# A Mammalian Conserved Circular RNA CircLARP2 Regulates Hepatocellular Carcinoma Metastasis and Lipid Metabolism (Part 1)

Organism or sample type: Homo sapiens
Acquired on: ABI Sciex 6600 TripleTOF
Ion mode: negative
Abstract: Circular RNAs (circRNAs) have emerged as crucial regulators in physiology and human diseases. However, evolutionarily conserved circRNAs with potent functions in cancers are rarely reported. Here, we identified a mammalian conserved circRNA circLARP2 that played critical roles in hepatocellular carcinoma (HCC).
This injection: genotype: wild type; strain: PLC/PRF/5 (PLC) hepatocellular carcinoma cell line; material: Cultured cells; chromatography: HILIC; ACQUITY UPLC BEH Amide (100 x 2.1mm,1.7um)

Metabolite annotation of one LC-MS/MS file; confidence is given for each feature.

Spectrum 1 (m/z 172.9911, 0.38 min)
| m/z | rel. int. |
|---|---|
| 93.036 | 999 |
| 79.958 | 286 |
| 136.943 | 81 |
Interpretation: Ion C6H5O4S-, likely [M-H]- of C6H6O4S; structure open. (p = 0.86).
Structure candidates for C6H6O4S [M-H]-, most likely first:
- O-phenolsulfonic acid, O=S(=O)(O)c1ccccc1O 20%
- Phenylsulfate, O=S(=O)(O)Oc1ccccc1 18%
- Phenolsulfonic acid, O=S(=O)(O)c1ccc(O)cc1 9%
- m-Phenolsulfonic acid, O=S(=O)(O)c1cccc(O)c1 9%
- 4-oxocyclohexa-1,5-diene-1-sulfonic acid, O=C1C=CC(S(=O)(=O)O)=CC1 8%
- something else 36%
Peak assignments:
- 93.036 C6H5O- (SO3 lost)

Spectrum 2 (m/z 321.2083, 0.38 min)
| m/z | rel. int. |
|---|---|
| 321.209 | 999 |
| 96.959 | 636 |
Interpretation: Ion C16H33O4S-, likely [M-H]- of C16H34O4S; structure open. Class: Organic sulfuric acids and derivatives. (p = 0.98).
Structure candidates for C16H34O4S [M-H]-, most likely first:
- Hexadecyl sulfate, CCCCCCCCCCCCCCCCOS(=O)(=O)O 9%
- 2-hexyldecyl hydrogen sulfate, CCCCCCCCC(CCCCCC)COS(=O)(=O)O 7%
- something else 84%
Peak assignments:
- 96.959 HO4S-
- 321.209 C16H33O4S- (precursor)

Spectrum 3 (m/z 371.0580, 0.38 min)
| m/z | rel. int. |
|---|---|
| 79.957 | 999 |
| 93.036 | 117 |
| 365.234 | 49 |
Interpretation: Ion C19H15O6S-, likely [M-H]- of C19H16O6S; structure open. (p = 0.96).
Structure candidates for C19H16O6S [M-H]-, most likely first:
- 2-[hydroxy-bis(4-hydroxyphenyl)methyl]benzenesulfonic acid, O=S(=O)(O)c1ccccc1C(O)(c1ccc(O)cc1)c1ccc(O)cc1 29%
- O=S(=O)(O)C(Oc1ccccc1)(Oc1ccccc1)Oc1ccccc1 (in silico) 7%
- something else 64%
Peak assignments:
- 93.036 C6H5O-

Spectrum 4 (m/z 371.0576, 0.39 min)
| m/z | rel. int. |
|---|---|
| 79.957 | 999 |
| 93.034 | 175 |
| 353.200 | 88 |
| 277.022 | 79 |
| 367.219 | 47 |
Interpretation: Ion C19H15O6S-, likely [M-H]- of C19H16O6S; structure open. (p = 0.95).
Structure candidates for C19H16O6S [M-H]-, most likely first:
- 2-[hydroxy-bis(4-hydroxyphenyl)methyl]benzenesulfonic acid, O=S(=O)(O)c1ccccc1C(O)(c1ccc(O)cc1)c1ccc(O)cc1 29%
- O=S(=O)(O)C(Oc1ccccc1)(Oc1ccccc1)Oc1ccccc1 (in silico) 7%
- something else 64%
Peak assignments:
- 93.034 C6H5O-

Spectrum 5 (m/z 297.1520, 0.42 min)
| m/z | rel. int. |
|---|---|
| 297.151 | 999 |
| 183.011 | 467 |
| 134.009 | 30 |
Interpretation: Ion C16H25O3S-, likely [M-H]- of C16H26O3S; structure open. (p = 0.99).
Structure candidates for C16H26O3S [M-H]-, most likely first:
- 4-decan-3-ylbenzenesulfonic acid, CCCCCCCC(CC)c1ccc(S(=O)(=O)O)cc1 19%
- 4-decan-2-ylbenzenesulfonic acid, CCCCCCCCC(C)c1ccc(S(=O)(=O)O)cc1 7%
- 4-decylbenzenesulfonic acid, CCCCCCCCCCc1ccc(S(=O)(=O)O)cc1 5%
- 4-decan-5-ylbenzenesulfonic acid, CCCCCC(CCCC)c1ccc(S(=O)(=O)O)cc1 4%
- C10-LAS, CCCCCCC(CCC)c1ccc(S(=O)(=O)O)cc1 4%
- something else 61%
Peak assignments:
- 183.011 C8H7O3S-
- 297.151 C16H25O3S- (precursor)

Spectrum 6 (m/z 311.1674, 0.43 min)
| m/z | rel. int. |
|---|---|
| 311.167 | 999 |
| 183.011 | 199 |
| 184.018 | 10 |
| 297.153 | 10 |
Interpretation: Ion C17H27O3S-, likely [M-H]- of C17H28O3S; structure open. (p = 0.99).
Structure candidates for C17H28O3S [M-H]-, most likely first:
- 4-undecan-3-ylbenzenesulfonic acid, CCCCCCCCC(CC)c1ccc(S(=O)(=O)O)cc1 13%
- 4-undecan-6-ylbenzenesulfonic acid, CCCCCC(CCCCC)c1ccc(S(=O)(=O)O)cc1 11%
- C11-LAS, CCCCCCC(CCCC)c1ccc(S(=O)(=O)O)cc1 7%
- 4-undecan-2-ylbenzenesulfonic acid, CCCCCCCCCC(C)c1ccc(S(=O)(=O)O)cc1 7%
- something else 62%
Peak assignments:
- 183.011 C8H7O3S-
- 297.153 C16H25O3S- (CH2 lost)
- 311.167 C17H27O3S- (precursor)

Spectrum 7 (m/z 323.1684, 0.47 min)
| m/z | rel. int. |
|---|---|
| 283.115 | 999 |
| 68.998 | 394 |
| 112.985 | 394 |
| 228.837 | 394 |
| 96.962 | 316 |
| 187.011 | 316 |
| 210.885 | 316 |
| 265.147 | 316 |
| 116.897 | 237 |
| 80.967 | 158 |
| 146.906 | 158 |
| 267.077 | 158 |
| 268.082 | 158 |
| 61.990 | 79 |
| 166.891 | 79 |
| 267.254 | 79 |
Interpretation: Unassigned.

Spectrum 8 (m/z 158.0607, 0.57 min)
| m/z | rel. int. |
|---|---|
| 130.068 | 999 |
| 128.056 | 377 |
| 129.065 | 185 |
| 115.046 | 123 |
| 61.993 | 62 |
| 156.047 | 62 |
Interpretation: Ion C10H8NO-, likely [M-H]- of C10H9NO; structure open. (p = 0.93).
Structure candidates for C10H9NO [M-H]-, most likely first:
- Indole-3-acetaldehyde, O=CCc1c[nH]c2ccccc12 17%
- Cc1[nH]c2ccccc2c1C=O 4%
- 2-(1H-indol-2-yl)acetaldehyde, O=CCc1cc2ccccc2[nH]1 3%
- something else 76%
Peak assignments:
- 130.068 C9H8N- (CO lost)

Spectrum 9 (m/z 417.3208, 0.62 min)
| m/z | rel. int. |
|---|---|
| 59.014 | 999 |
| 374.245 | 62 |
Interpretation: The ion is C23H45O6-. (p = 0.98).
Peak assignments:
- 59.014 C2H3O2-

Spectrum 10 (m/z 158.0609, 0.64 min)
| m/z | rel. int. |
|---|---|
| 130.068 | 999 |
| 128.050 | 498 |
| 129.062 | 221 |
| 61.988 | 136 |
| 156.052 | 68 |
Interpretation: The ion is C10H8NO-. (p = 1.00).
Peak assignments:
- 128.050 C9H6N- (CH2O lost)
- 130.068 C9H8N- (CO lost)

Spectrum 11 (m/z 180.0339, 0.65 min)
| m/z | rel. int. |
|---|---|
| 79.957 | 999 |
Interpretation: Ion C5H10NO4S-, likely [M-H]- of C5H11NO4S; structure open. (p = 0.99).
Structure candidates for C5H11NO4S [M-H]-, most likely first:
- Acamprosate, CC(=O)NCCCS(=O)(=O)O 14%
- CC(C)C(N)C(=O)S(=O)(=O)O (in silico) 13%
- diethylamino(oxo)methanesulfonic acid, CCN(CC)C(=O)S(=O)(=O)O 7%
- something else 66%

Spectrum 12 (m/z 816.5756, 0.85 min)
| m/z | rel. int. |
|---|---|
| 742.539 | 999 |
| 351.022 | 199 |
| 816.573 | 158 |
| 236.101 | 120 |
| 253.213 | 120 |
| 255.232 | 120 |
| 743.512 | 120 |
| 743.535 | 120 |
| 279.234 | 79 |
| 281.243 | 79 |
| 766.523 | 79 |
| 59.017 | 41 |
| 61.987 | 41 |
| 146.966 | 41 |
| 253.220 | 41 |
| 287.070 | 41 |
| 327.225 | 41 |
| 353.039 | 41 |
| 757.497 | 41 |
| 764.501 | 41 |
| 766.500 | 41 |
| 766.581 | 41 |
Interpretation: The ion is C44H83NO10P-. Class: Glycerophospholipids. (p = 0.98).
Peak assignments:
- 255.232 C16H31O2-
- 279.234 C18H31O2-
- 742.539 C41H77NO8P- (C3H6O2 lost)
- 757.497 C41H74O10P- (C3H9N lost)
- 816.573 C44H83NO10P- (precursor)

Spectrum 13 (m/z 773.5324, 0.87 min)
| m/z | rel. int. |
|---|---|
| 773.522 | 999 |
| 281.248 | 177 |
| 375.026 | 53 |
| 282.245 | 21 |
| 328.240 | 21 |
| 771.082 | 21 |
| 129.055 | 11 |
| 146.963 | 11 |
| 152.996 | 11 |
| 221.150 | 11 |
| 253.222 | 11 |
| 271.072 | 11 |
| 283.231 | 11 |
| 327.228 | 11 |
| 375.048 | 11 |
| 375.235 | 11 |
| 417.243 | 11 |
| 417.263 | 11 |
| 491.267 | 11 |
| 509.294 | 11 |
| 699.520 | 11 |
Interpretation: Fragments are those of a phosphatidylglycerol (or its isomer BMP). Mass fits PG 18:1_18:1, C42H79O10P, as [M-H]-. Double-bond positions are not determined.
Peak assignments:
- 129.055 C6H9O3-
- 152.996 C3H6O5P-
- 271.072 C12H16O5P-
- 281.248 C18H33O2-
- 327.228 C15H36O5P-

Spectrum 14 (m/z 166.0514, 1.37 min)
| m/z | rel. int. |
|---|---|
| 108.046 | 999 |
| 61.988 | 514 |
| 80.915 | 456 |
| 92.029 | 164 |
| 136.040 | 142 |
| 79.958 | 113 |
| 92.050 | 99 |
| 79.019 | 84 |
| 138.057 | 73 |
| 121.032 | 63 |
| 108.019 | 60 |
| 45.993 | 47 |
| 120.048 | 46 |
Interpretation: The ion is C8H8NO3-. Class: Pyridines and derivatives. (p = 1.00).
Peak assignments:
- 79.019 C5H3O- (C3H5NO2 lost)
- 92.050 C6H6N- (C2H2O3 lost)
- 108.046 C6H6NO- (C2H2O2 lost)
- 136.040 C7H6NO2- (CH2O lost)
- 138.057 C7H8NO2- (CO lost)

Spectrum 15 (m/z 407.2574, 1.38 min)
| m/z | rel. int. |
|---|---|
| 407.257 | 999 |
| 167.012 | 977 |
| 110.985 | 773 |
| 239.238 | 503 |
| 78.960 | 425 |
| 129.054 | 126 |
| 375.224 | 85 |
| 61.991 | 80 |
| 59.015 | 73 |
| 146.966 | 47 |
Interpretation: The ion is C20H40O6P-. (p = 0.95).
Peak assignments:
- 59.015 C2H3O2-
- 78.960 O3P-
- 110.985 CH4O4P-
- 239.238 C16H31O-
- 407.257 C20H40O6P- (precursor)

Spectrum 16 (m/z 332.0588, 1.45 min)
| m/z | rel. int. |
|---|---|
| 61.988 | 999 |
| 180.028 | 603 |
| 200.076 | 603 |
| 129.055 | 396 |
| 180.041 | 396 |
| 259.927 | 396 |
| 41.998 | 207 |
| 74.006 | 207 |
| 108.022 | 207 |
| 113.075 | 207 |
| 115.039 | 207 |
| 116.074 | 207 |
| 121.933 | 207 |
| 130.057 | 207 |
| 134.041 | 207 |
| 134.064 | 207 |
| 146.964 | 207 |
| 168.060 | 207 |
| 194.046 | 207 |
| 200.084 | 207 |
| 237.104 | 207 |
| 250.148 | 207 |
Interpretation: The ion is C11H15ClN5O3S-. Another ion of the same compound would help confirm this. (p = 0.95).
Peak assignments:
- 41.998 CNO-
- 74.006 C2H4NS-
- 115.039 C5H7O3-
- 129.055 C6H9O3-
- 134.064 C5H12NOS-
- 180.041 C7H6N3O3-
- 200.076 C9H14NO2S-

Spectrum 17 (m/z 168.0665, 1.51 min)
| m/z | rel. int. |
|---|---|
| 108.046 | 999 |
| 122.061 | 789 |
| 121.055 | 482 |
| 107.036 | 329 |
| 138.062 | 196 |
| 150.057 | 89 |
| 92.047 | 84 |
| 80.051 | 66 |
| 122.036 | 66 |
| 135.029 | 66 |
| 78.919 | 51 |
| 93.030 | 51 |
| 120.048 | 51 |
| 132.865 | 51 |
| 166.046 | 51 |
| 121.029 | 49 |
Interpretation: pyridoxine, C8H11NO3, [M-H]-, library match (level 2). SMILES Cc1ncc(CO)c(CO)c1O.
Peak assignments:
- 108.046 C6H6NO- (C2H4O2 lost)
- 122.061 C7H8NO- (CH2O2 lost)

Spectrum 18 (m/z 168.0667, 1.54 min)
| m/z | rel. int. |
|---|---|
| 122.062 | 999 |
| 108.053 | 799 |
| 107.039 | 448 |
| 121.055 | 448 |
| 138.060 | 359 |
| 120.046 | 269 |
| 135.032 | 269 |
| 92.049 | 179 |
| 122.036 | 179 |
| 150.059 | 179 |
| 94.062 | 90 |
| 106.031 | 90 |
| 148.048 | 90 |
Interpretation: The ion is C8H10NO3-. Class: Pyridines and derivatives. (p = 1.00).
Peak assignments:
- 106.031 C6H4NO- (C2H6O2 lost)
- 120.046 C7H6NO- (CH4O2 lost)
- 122.062 C7H8NO- (CH2O2 lost)

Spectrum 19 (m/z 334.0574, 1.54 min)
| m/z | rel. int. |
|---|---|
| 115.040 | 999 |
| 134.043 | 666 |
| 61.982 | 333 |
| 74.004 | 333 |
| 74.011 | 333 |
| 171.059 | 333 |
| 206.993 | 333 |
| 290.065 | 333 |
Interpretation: Not annotated.

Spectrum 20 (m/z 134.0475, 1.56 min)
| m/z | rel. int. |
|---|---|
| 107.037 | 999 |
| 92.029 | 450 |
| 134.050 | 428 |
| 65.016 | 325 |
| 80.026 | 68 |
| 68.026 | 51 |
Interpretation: [M-H]-, C5H5N5, Nc1ncnc2[nH]cnc12, Adenine [level 2].
Peak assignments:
- 65.016 C3HN2- (C2H3N3 lost)
- 80.026 C3H2N3- (C2H2N2 lost)
- 107.037 C4H3N4- (HCN lost)
